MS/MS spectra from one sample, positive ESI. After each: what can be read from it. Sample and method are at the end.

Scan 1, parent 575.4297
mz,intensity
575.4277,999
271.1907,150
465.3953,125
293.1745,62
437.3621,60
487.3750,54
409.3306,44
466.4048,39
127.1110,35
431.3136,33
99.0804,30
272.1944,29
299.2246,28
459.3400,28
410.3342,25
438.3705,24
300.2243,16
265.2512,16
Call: C33H60NaO6+; most likely C33H60O6 as [M+Na]+. No structure assigned. Class: Glycerolipids. RT = 11.3 min.
Fragment ions: 99.0804 C6H11O+; 127.1110 C8H15O+; 265.2512 C18H33O+; 271.1907 C15H27O4+; 293.1745 C17H25O4+; 409.3306 C25H45O4+ (loss of C8H15NaO2); 431.3136 C25H44NaO4+ (loss of C8H16O2); 437.3621 C27H49O4+ (loss of C6H11NaO2); 465.3953 C29H53O4+ (loss of C4H7NaO2); 487.3750 C29H52NaO4+ (loss of C4H8O2); 575.4277 C33H60NaO6+ precursor

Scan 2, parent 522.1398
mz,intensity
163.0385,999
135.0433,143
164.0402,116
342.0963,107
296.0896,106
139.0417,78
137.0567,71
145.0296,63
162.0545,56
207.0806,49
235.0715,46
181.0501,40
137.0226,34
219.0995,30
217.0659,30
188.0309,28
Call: Unassigned. RT = 3.9 min

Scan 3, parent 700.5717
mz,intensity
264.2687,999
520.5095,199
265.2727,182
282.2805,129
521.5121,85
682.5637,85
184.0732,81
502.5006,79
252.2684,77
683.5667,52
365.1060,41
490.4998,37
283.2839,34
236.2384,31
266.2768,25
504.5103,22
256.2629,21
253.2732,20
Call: Lipid: HexCer 18:1;O2/16:0 (C40H77NO8, [M+H]+). Double-bond positions are not determined. RT = 10.5 min.
Fragment ions: 252.2684 C17H34N+; 264.2687 C18H34N+; 520.5095 C34H66NO2+ (loss of C6H12O6); 682.5637 C40H76NO7+ (loss of H2O)

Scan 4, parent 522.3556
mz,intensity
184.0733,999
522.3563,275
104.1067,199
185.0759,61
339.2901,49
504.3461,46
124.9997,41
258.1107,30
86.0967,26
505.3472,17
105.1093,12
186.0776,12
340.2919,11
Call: Level 3: LPC 18:1 | C26H52NO7P | [M+H]+. RT = 7.2 min.
Fragment ions: 104.1067 C5H14NO+; 124.9997 C2H6O4P+; 184.0733 C5H15NO4P+; 339.2901 C21H39O3+ (loss of C5H14NO4P); 504.3461 C26H51NO6P+ (loss of H2O); 522.3563 C26H53NO7P+ precursor

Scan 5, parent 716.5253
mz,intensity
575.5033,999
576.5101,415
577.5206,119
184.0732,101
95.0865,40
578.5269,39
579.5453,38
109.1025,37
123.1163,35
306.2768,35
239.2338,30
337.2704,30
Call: Ion formula C39H75NO8P+; adduct and structure open. Class: Glycerophospholipids. RT = 9.3 min.
Fragment ions: 184.0732 C5H15NO4P+; 575.5033 C37H67O4+ (loss of C2H8NO4P); 576.5101 C33H71NO4P+ (loss of C6H4O4); 577.5206 C37H69O4+ (loss of C2H6NO4P)

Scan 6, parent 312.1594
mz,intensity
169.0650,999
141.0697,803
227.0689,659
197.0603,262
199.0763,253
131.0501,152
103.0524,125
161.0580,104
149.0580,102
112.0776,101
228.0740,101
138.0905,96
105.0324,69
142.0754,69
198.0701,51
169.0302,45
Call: Ion formula C19H22NO3+; adduct and structure open. Class: Benzodioxoles. RT = 6.6 min.
Fragment ions: 138.0905 C8H12NO+ (loss of C11H10O2); 141.0697 C11H9+ (loss of C8H13NO3); 169.0650 C12H9O+ (loss of C7H13NO2); 197.0603 C13H9O2+ (loss of C6H13NO); 227.0689 C14H11O3+ (loss of C5H11N)

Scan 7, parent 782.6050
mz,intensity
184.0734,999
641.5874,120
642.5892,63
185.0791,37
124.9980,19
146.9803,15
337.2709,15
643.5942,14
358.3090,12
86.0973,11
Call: Best ion formula, uncertain: C45H85NO7P+. RT = 10.8 min.
Fragment ions: 184.0734 C5H15NO4P+; 641.5874 C43H77O3+ (loss of C2H8NO4P)

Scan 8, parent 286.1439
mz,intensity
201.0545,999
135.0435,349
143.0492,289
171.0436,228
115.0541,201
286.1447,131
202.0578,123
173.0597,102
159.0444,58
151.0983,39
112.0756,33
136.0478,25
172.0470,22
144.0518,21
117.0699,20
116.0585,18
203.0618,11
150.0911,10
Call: Level 2: Piperine | C17H19NO3 | [M+H]+ | O=C(C=CC=Cc1ccc2c(c1)OCO2)N1CCCCC1 Regioisomers cannot be ruled out by MS2. Belongs to Alkaloids and derivatives. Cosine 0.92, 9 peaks. RT = 6.1 min.
Fragment ions: 112.0756 C6H10NO+ from *C(=O)N1CCCCC1; 115.0541 C9H7+ (loss of C8H13NO3); 117.0699 C9H9+ (loss of C8H11NO3); 135.0435 C8H7O2+ (loss of C9H13NO); 143.0492 C10H7O+ (loss of C7H13NO2); 150.0911 C9H12NO+ (loss of C8H8O2); 159.0444 C10H7O2+ (loss of C7H13NO); 171.0436 C11H7O2+ (loss of C6H13NO); 173.0597 C11H9O2+ from *C=CC=Cc1ccc2c(c1)OCO2; 201.0545 C12H9O3+ from *C(=O)C=CC=Cc1ccc2c(c1)OCO2; 286.1447 C17H20NO3+ precursor

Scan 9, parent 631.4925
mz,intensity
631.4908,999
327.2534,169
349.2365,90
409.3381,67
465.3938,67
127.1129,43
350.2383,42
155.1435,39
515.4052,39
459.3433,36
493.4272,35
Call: C37H68NaO6+; most likely C37H68O6 as [M+Na]+. No structure assigned. Class: Glycerolipids. RT = 12.4 min.
Fragment ions: 155.1435 C10H19O+; 327.2534 C19H35O4+; 349.2365 C21H33O4+; 459.3433 C27H48NaO4+ (loss of C10H20O2); 465.3938 C29H53O4+ (loss of C8H15NaO2); 515.4052 C31H56NaO4+ (loss of C6H12O2); 631.4908 C37H68NaO6+ precursor

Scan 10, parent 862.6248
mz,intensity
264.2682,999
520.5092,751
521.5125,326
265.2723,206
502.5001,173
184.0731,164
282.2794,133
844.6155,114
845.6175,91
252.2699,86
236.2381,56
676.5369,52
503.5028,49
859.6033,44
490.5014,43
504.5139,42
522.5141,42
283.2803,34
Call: C46H87NO13, seen as [M+H]+: Hex2Cer 18:1;O2/16:0. Double-bond positions are not determined. Class: dihexosylceramide. RT = 10.1 min.
Fragment ions: 264.2682 C18H34N+; 282.2794 C18H36NO+; 504.5139 C34H66NO+; 520.5092 C34H66NO2+; 844.6155 C46H86NO12+ (loss of H2O)

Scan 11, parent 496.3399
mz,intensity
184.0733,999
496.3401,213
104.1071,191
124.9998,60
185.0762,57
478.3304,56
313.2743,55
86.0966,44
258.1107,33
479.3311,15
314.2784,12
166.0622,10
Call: lysophosphatidylcholine; LPC 16:0; C24H50NO7P; [M+H]+. Branching and the place of the chain on the backbone are not determined. RT = 7.0 min.
Fragment ions: 86.0966 C5H12N+; 104.1071 C5H14NO+; 124.9998 C2H6O4P+; 184.0733 C5H15NO4P+; 313.2743 C19H37O3+ (loss of C5H14NO4P); 478.3304 C24H49NO6P+ (loss of H2O); 496.3401 C24H51NO7P+ precursor

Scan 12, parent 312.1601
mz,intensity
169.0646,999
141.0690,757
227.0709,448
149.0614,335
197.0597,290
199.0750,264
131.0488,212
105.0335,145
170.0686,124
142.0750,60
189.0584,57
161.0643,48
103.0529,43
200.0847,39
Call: Ion formula C19H22NO3+; adduct and structure open. Class: Benzodioxoles. RT = 6.6 min.
Fragment ions: 105.0335 C7H5O+; 131.0488 C9H7O+ (loss of C10H15NO2); 141.0690 C11H9+ (loss of C8H13NO3); 169.0646 C12H9O+ (loss of C7H13NO2); 197.0597 C13H9O2+ (loss of C6H13NO); 199.0750 C13H11O2+ (loss of C6H11NO); 227.0709 C14H11O3+ (loss of C5H11N)

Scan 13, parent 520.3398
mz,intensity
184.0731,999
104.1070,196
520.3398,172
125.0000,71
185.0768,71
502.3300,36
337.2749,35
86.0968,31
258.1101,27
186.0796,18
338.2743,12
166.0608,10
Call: [M+H]+ of LPC 18:2, C26H50NO7P (rule-based lipid annotation). Double-bond position and branching are not determined. RT = 6.8 min.
Fragment ions: 104.1070 C5H14NO+; 125.0000 C2H6O4P+; 184.0731 C5H15NO4P+; 520.3398 C26H51NO7P+ precursor

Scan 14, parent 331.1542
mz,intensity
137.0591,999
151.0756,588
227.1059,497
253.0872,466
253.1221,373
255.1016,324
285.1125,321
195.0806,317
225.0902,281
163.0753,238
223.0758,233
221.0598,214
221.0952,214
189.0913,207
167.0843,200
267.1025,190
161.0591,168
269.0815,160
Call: Ion formula C19H23O5+; adduct and structure open. RT = 3.8 min.
Fragment ions: 137.0591 C8H9O2+ (loss of C11H14O3); 151.0756 C9H11O2+ (loss of C10H12O3); 161.0591 C10H9O2+ (loss of C9H14O3); 163.0753 C10H11O2+ (loss of C9H12O3); 167.0843 C13H11+ (loss of C6H12O5); 189.0913 C12H13O2+ (loss of C7H10O3); 195.0806 C14H11O+ (loss of C5H12O4); 221.0952 C16H13O+ (loss of C3H10O4); 225.0902 C15H13O2+ (loss of C4H10O3); 227.1059 C15H15O2+ (loss of C4H8O3); 253.1221 C17H17O2+ (loss of C2H6O3); 255.1016 C16H15O3+ (loss of C3H8O2); 267.1025 C17H15O3+ (loss of C2H8O2); 269.0815 C16H13O4+ (loss of C3H10O); 285.1125 C17H17O4+ (loss of C2H6O)

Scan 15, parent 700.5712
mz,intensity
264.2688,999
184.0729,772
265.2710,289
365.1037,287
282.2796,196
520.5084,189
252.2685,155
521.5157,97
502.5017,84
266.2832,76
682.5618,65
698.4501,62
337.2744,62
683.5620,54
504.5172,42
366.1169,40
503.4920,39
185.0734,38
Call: Fragments are those of a hexosylceramide. Mass fits HexCer 18:1;O2/16:0, C40H77NO8, as [M+H]+. RT = 10.4 min.
Fragment ions: 252.2685 C17H34N+; 264.2688 C18H34N+; 266.2832 C18H36N+; 282.2796 C18H36NO+; 337.2744 C21H37O3+; 520.5084 C34H66NO2+ (loss of C6H12O6); 682.5618 C40H76NO7+ (loss of H2O)

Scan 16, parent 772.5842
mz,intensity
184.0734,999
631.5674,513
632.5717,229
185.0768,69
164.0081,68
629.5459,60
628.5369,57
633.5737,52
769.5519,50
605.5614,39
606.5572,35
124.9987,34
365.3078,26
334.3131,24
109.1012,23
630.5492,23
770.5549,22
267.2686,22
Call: Ion formula C43H83NO8P+; adduct and structure open. Class: Glycerophospholipids. RT = 10.0 min.
Fragment ions: 184.0734 C5H15NO4P+; 631.5674 C41H75O4+ (loss of C2H8NO4P)

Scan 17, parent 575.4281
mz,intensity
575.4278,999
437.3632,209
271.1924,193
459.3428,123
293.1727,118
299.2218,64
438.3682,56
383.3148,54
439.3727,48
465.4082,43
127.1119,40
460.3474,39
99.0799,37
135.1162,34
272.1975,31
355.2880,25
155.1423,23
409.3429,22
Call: C33H60NaO6+; most likely C33H60O6 as [M+Na]+. No structure assigned. Class: Glycerolipids. RT = 11.3 min.
Fragment ions: 99.0799 C6H11O+; 127.1119 C8H15O+; 135.1162 C10H15+; 155.1423 C10H19O+; 293.1727 C15H26NaO4+; 299.2218 C17H31O4+; 383.3148 C23H43O4+ (loss of C10H17NaO2); 409.3429 C27H46NaO+ (loss of C6H14O5); 437.3632 C27H49O4+ (loss of C6H11NaO2); 459.3428 C27H48NaO4+ (loss of C6H12O2); 465.4082 C31H54NaO+ (loss of C2H6O5); 575.4278 C33H60NaO6+ precursor

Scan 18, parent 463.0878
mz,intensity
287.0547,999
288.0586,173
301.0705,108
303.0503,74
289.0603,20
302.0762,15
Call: Ion formula C21H19O12+; adduct and structure open. Class: Flavonoids. RT = 3.8 min.
Chance of each structure: O=C(O)C1OC(Oc2cc3c(O)cc(O)cc3[o+]c2-c2ccc(O)c(O)c2)C(O)C(O)C1O as [M]+, p=10%; O=C(O)C1OC(Oc2cc(O)c3cc(O)c(-c4ccc(O)c(O)c4)[o+]c3c2)C(O)C(O)C1O as [M]+, p=5%; Luteolin 7-glucuronide, O=C(O)C1OC(Oc2cc(O)c3c(=O)cc(-c4ccc(O)c(O)c4)oc3c2)C(O)C(O)C1O as [M+H]+, p=4%; not listed, p=81%
Fragment ions: 287.0547 C15H11O6+ (loss of C6H8O6); 301.0705 C16H13O6+ (loss of C5H6O6); 303.0503 C15H11O7+ (loss of C6H8O5)

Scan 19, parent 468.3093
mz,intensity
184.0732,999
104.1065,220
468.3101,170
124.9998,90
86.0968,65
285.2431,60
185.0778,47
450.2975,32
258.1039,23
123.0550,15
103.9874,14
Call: Lipid: LPC 14:0 (C22H46NO7P, [M+H]+). Branching and the place of the chain on the backbone are not determined. RT = 6.4 min.
Fragment ions: 86.0968 C5H12N+; 104.1065 C5H14NO+; 124.9998 C2H6O4P+; 184.0732 C5H15NO4P+; 285.2431 C17H33O3+ (loss of C5H14NO4P); 468.3101 C22H47NO7P+ precursor

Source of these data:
Source given for the study: food metagenome
MS platform: maXis
Method: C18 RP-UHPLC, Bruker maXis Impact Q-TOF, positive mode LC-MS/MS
Extract: ethanol
Material: food and beverage
Data set: Global Foodomics dataset 3500
